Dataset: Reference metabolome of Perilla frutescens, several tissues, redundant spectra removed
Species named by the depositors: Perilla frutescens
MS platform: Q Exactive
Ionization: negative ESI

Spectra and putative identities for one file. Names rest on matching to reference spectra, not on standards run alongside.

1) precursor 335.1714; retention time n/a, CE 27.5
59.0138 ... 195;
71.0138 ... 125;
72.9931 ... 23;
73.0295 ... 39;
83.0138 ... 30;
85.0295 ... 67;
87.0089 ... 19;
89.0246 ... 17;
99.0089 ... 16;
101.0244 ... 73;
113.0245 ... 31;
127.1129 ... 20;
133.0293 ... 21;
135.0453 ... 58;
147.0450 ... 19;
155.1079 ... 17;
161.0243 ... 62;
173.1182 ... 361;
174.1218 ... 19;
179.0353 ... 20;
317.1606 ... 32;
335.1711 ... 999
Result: Fragments: 173.1182 C9H17O3-, 161.0243 C9H5O3-, 101.0244 C4H5O3-, 85.0295 C4H5O2-, 71.0138 C3H3O2-, 59.0138 C2H3O2-. Likely formula C15H28O8 ([M-H]-, ion C15H27O8-). Estimated probability 0.98.
Possible structures for C15H28O8 [M-H]- (probability): O=C(O)CCCCCCCCOC1OC(CO)C(O)C(O)C1O (in silico), p=16%; none of these, p=84%

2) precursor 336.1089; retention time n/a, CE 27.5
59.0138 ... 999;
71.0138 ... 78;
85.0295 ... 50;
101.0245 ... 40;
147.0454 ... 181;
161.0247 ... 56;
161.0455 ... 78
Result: Main product ions: 147.0454 C9H7O2-, 71.0138 C3H3O2-, 59.0138 C2H3O2-. Likely formula C16H19NO7 ([M-H]-, ion C16H18NO7-). Estimated probability 0.87.

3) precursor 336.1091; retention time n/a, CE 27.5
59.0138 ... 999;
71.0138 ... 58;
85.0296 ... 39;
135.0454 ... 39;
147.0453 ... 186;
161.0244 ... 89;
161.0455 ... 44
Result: Likely formula C16H19NO7 ([M-H]-, ion C16H18NO7-). Estimated probability 0.87.

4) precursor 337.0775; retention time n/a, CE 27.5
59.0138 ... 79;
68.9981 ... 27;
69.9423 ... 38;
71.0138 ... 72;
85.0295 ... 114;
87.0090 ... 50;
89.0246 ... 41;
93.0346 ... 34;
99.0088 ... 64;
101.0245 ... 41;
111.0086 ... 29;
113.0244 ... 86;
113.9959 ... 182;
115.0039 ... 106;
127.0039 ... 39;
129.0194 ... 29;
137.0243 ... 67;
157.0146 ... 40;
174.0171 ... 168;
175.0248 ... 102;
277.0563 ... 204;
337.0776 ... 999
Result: Peaks explained: 277.0563 C10H13O9-, 115.0039 C4H3O4-, 85.0295 C4H5O2-. Tentative: ascorbyl glucoside (C12H18O11, [M-H]-), O=C1OC(C(O)CO)C(O)=C1OC1OC(CO)C(O)C(O)C1O, or a close isomer. Compound class: Fatty Acyls.

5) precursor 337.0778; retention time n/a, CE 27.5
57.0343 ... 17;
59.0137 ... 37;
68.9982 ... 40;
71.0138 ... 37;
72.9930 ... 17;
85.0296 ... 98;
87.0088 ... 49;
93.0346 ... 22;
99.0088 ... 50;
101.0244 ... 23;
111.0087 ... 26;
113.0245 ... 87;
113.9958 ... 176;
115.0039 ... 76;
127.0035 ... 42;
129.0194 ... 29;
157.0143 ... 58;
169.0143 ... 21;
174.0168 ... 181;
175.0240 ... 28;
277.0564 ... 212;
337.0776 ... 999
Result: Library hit: ascorbyl glucoside; C12H18O11; [M-H]-; O=C1OC(C(O)CO)C(O)=C1OC1OC(CO)C(O)C(O)C1O. Isomers are not excluded. Compound class: Lipids and lipid-like molecules > Fatty Acyls.
